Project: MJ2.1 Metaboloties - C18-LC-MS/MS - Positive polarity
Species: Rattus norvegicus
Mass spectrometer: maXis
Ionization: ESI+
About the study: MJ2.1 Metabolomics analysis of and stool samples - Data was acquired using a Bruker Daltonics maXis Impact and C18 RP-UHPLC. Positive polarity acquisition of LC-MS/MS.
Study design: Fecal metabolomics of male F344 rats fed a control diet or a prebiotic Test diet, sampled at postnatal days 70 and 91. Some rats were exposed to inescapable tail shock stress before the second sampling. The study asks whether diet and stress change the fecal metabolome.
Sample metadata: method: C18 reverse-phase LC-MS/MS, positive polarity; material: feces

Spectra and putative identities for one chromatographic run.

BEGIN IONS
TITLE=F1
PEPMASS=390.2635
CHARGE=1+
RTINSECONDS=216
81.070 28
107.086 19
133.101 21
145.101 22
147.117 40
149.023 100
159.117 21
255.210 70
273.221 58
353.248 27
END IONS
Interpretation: The ion is C23H36NO4+. Confidence 0.99.
Peaks:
m/z 81.070 C6H9+
m/z 107.086 C8H11+
m/z 133.101 C10H13+
m/z 145.101 C11H13+
m/z 147.117 C11H15+
m/z 149.023 C8H5O3+
m/z 159.117 C12H15+
m/z 255.210 C19H27+
m/z 273.221 C19H29O+

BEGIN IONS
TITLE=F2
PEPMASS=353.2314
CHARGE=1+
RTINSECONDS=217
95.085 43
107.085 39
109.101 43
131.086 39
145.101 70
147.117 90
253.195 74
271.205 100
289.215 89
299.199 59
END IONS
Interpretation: The ion is C20H33O5+. Confidence 0.97.
Peaks:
m/z 95.085 C7H11+
m/z 107.085 C8H11+
m/z 109.101 C8H13+
m/z 131.086 C10H11+
m/z 145.101 C11H13+
m/z 147.117 C11H15+
m/z 253.195 C19H25+
m/z 271.205 C19H27O+ loss of CH6O4
m/z 289.215 C19H29O2+ loss of CH2O2 + H2O
m/z 299.199 C20H27O2+ loss of 3 H2O

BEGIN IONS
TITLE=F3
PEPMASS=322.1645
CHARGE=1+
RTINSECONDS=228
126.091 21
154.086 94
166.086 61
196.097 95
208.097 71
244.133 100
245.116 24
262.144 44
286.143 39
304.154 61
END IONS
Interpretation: C17H24NO5+; most likely C17H23NO5 as [M+H]+. No structure assigned. Confidence 0.72.
Peaks:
m/z 126.091 C7H12NO+
m/z 154.086 C8H12NO2+
m/z 166.086 C9H12NO2+
m/z 196.097 C10H14NO3+
m/z 208.097 C11H14NO3+
m/z 244.133 C15H18NO2+ loss of C2H6O3
m/z 245.116 C15H17O3+ loss of C2H7NO2
m/z 262.144 C15H20NO3+ loss of C2H4O2
m/z 286.143 C17H20NO3+ loss of 2 H2O
m/z 304.154 C17H22NO4+ loss of H2O

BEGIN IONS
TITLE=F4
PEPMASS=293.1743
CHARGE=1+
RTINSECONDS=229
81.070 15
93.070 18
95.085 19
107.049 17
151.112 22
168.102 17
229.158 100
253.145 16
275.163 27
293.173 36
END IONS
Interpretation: Tentative composition C17H25O4+. Confidence 0.80.
Peaks:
m/z 81.070 C6H9+
m/z 93.070 C7H9+
m/z 95.085 C7H11+
m/z 107.049 C7H7O+
m/z 151.112 C10H15O+
m/z 229.158 C16H21O+ loss of CH2O2 + H2O
m/z 275.163 C17H23O3+ loss of H2O
m/z 293.173 precursor

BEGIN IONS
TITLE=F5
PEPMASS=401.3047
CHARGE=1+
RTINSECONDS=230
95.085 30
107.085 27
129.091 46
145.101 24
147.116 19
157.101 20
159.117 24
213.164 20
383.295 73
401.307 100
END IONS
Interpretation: The ion is C26H41O3+. Likely class: Steroids and steroid derivatives. Confidence 1.00.
Peaks:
m/z 95.085 C7H11+
m/z 107.085 C8H11+
m/z 129.091 C7H13O2+
m/z 145.101 C11H13+
m/z 147.116 C11H15+
m/z 157.101 C12H13+
m/z 159.117 C12H15+
m/z 213.164 C16H21+
m/z 383.295 C26H39O2+ loss of H2O
m/z 401.307 precursor

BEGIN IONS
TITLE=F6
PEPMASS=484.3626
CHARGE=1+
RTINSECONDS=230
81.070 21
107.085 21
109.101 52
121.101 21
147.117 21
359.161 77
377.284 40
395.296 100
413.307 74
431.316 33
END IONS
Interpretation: C27H50NO6+; most likely C27H46O6 as [M+NH4]+. No structure assigned. Likely class: Steroids and steroid derivatives. Confidence 0.95.
Peaks:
m/z 81.070 C6H9+
m/z 107.085 C8H11+
m/z 109.101 C8H13+
m/z 121.101 C9H13+
m/z 147.117 C11H15+
m/z 395.296 C27H39O2+ loss of H11NO4
m/z 431.316 C27H43O4+ loss of 2 H2O + NH3

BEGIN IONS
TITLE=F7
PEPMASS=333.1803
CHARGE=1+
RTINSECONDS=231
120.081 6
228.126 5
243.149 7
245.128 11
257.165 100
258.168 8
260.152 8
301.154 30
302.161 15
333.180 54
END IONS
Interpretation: C18H25N2O4+; most likely C18H24N2O4 as [M+H]+. No structure assigned. Confidence 0.98.
Peaks:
m/z 120.081 C8H10N+
m/z 243.149 C15H19N2O+ loss of C3H6O3
m/z 245.128 C14H17N2O2+ loss of C4H8O2
m/z 257.165 C16H21N2O+ loss of C2H4O3
m/z 301.154 C17H21N2O3+ loss of CH4O
m/z 333.180 precursor

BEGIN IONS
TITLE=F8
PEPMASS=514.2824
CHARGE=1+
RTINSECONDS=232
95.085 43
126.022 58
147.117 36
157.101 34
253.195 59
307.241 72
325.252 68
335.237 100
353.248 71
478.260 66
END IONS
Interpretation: C26H44NO7S+; most likely C26H43NO7S as [M+H]+. No structure assigned. Likely class: Steroids and steroid derivatives. Confidence 0.96.
Peaks:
m/z 95.085 C7H11+
m/z 126.022 C2H8NO3S+
m/z 147.117 C11H15+
m/z 157.101 C12H13+
m/z 253.195 C19H25+
m/z 307.241 C23H31+
m/z 325.252 C23H33O+
m/z 335.237 C24H31O+
m/z 353.248 C24H33O2+
Candidates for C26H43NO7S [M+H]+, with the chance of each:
CC(=CCC(=O)NCCS(=O)(=O)O)C1CCC2C3C(O)C(O)C4CC(O)CCC4(C)C3CCC12C (in silico) (0.20)
CC(C=CC(=O)NCCS(=O)(=O)O)C1CCC2C3C(O)CC4CC(O)CCC4(C)C3CC(O)C12C (in silico) (0.03)
not listed (0.77)

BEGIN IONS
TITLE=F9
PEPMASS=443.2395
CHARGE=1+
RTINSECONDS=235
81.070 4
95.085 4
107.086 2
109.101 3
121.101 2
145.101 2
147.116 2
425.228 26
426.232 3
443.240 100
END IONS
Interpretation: C24H36NaO6+; most likely C24H36O6 as [M+Na]+. No structure assigned. Confidence 0.92.
Peaks:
m/z 81.070 C6H9+
m/z 95.085 C7H11+
m/z 107.086 C8H11+
m/z 109.101 C8H13+
m/z 121.101 C9H13+
m/z 145.101 C11H13+
m/z 147.116 C11H15+
m/z 425.228 C24H34NaO5+ loss of H2O
m/z 443.240 precursor

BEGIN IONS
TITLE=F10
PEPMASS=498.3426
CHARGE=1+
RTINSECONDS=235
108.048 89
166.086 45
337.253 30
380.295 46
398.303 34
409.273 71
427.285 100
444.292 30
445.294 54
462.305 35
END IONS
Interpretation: The ion is C27H48NO7+. Likely class: Steroids and steroid derivatives. Confidence 0.93.
Peaks:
m/z 166.086 C9H12NO2+
m/z 337.253 C24H33O+
m/z 380.295 C26H38NO+
m/z 409.273 C27H37O3+ loss of H11NO4
m/z 427.285 C27H39O4+ loss of H9NO3
m/z 445.294 C27H41O5+ loss of 2 H2O + NH3

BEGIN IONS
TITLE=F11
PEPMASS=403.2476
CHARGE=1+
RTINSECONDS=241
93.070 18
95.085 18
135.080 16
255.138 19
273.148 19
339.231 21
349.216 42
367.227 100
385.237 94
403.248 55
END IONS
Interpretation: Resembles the [M+H-2H2O]+ spectrum of 3alpha,6beta,7beta,12alpha-Tetrahydroxy-5beta-cholan-24-oic Acid (CC(CCC(=O)O)C1CCC2C3C(O)C(O)C4CC(O)CCC4(C)C3CC(O)C12C, m/z 389.2686); the precursor differs by +O -H2. That gives C24H35O5+. Treat the relationship as a lead only.
Peaks:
m/z 95.085 C7H11+
m/z 255.138 C17H19O2+
m/z 273.148 C17H21O3+
m/z 339.231 C23H31O2+ loss of CH2O2 + H2O
m/z 349.216 C24H29O2+ loss of 3 H2O
m/z 367.227 C24H31O3+ loss of 2 H2O
m/z 385.237 C24H33O4+ loss of H2O
m/z 403.248 precursor

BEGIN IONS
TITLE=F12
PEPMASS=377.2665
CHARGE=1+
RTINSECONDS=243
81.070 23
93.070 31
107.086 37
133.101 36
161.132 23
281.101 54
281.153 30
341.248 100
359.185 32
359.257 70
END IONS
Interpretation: The ion is C23H37O4+. This ion alone may not settle the call. Confidence 0.94.
Peaks:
m/z 81.070 C6H9+
m/z 93.070 C7H9+
m/z 107.086 C8H11+
m/z 133.101 C10H13+
m/z 161.132 C12H17+
m/z 341.248 C23H33O2+ loss of 2 H2O
m/z 359.257 C23H35O3+ loss of H2O

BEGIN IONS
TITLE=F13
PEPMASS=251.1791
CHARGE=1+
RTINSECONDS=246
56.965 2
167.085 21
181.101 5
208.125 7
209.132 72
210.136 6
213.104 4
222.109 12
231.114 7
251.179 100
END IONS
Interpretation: The ion is C19H23+. Confidence 1.00.
Peaks:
m/z 167.085 C13H11+ loss of C6H12
m/z 181.101 C14H13+ loss of C5H10
m/z 208.125 C16H16+•
m/z 209.132 C16H17+ loss of C3H6
m/z 251.179 precursor

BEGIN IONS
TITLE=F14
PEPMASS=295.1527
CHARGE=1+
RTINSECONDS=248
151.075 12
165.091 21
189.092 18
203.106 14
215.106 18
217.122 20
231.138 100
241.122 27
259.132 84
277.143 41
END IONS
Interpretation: C16H23O5+; most likely C16H22O5 as [M+H]+. No structure assigned. Confidence 0.77.
Peaks:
m/z 151.075 C9H11O2+
m/z 165.091 C10H13O2+
m/z 189.092 C12H13O2+
m/z 203.106 C13H15O2+ loss of C3H8O3
m/z 215.106 C14H15O2+ loss of C2H8O3
m/z 217.122 C14H17O2+ loss of C2H6O3
m/z 231.138 C15H19O2+ loss of CH2O2 + H2O
m/z 241.122 C16H17O2+ loss of 3 H2O
m/z 259.132 C16H19O3+ loss of 2 H2O
m/z 277.143 C16H21O4+ loss of H2O
Candidates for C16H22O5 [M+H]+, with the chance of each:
Tocopheronic acid, CC1=C(C)C(=O)C(CCC(C)(O)CCC(=O)O)=C(C)C1=O (0.48)
not listed (0.52)

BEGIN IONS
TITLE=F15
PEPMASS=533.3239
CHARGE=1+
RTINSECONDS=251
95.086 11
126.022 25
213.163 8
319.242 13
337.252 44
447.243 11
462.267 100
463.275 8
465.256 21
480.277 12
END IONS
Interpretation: Level 3: C26H45NO7S | [M+NH4]+ | Taurocholic acid or isomer | OC1CC2CC(O)CCC2(C)C2CC(O)C3(C)C(C(C)CCC(=O)NCCS(=O)(=O)O)CCC3C12.
Peaks:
m/z 126.022 C2H8NO3S+
m/z 213.163 C16H21+
m/z 462.267 C26H40NO4S+ loss of H9NO3
m/z 480.277 C26H42NO5S+ loss of 2 H2O + NH3

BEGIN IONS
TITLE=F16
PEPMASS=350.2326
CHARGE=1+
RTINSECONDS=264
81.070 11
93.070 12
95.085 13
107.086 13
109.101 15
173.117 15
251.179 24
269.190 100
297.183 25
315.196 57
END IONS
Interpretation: C20H32NO4+; most likely C20H28O4 as [M+NH4]+. No structure assigned. Confidence 0.93.
Peaks:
m/z 81.070 C6H9+
m/z 93.070 C7H9+
m/z 95.085 C7H11+
m/z 107.086 C8H11+
m/z 109.101 C8H13+
m/z 173.117 C9H17O3+
m/z 251.179 C19H23+ loss of CH9NO4
m/z 269.190 C19H25O+ loss of CH7NO3
m/z 315.196 C20H27O3+ loss of H2O + NH3

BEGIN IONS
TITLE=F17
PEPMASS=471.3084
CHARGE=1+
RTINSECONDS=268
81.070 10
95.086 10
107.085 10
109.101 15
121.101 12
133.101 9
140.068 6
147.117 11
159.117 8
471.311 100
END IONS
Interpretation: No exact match. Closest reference: 5-(4-acetyloxy-3-hydroxy-2,5,5,8a-tetramethyl-3,4,4a,6,7,8-hexahydronaphthalen-1-yl)-3-methylpentanoic acid, CC(=O)OC1C(O)C(C)=C(CCC(C)CC(=O)O)C2(C)CCCC(C)(C)C12 ([M+Na]+ 403.2455), shifted by +68.0626 (+C5H8). So [M+Na]+ of C27H44O5. The scaffold is a hypothesis.
Peaks:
m/z 81.070 C6H9+
m/z 95.086 C7H11+
m/z 107.085 C8H11+
m/z 109.101 C8H13+
m/z 121.101 C9H13+
m/z 133.101 C10H13+
m/z 147.117 C11H15+
m/z 159.117 C12H15+
m/z 471.311 precursor

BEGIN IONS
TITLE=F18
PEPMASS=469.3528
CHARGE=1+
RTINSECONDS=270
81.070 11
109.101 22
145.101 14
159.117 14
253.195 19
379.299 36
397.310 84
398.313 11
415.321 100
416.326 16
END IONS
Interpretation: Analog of 5beta-Bufol (CC(CCCC(C)(O)CO)C1CCC2C3C(O)CC4CC(O)CCC4(C)C3CC(O)C12C); mass difference +15.9949, +O. Likely C27H48O6, observed as [M+H]+. Treat the relationship as a lead only.
Peaks:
m/z 109.101 C8H13+
m/z 145.101 C11H13+
m/z 159.117 C12H15+
m/z 253.195 C19H25+
m/z 379.299 C27H39O+ loss of H10O5
m/z 397.310 C27H41O2+ loss of H8O4
m/z 415.321 C27H43O3+ loss of 3 H2O

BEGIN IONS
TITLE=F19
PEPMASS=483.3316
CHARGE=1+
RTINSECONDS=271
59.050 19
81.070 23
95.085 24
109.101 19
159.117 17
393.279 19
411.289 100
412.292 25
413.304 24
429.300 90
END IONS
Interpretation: C27H47O7+; most likely C27H46O7 as [M+H]+. No structure assigned. Likely class: Steroids and steroid derivatives. Confidence 0.93.
Peaks:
m/z 59.050 C3H7O+
m/z 81.070 C6H9+
m/z 95.085 C7H11+
m/z 109.101 C8H13+
m/z 159.117 C12H15+
m/z 393.279 C27H37O2+ loss of H10O5
m/z 411.289 C27H39O3+ loss of H8O4
m/z 429.300 C27H41O4+ loss of 3 H2O

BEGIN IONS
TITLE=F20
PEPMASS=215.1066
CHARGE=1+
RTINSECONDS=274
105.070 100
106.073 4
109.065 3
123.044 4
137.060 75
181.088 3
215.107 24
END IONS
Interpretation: The ion is C14H15O2+. Confidence 1.00.
Peaks:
m/z 105.070 C8H9+
m/z 123.044 C7H7O2+ loss of C7H8
m/z 137.060 C8H9O2+ loss of C6H6
m/z 215.107 precursor
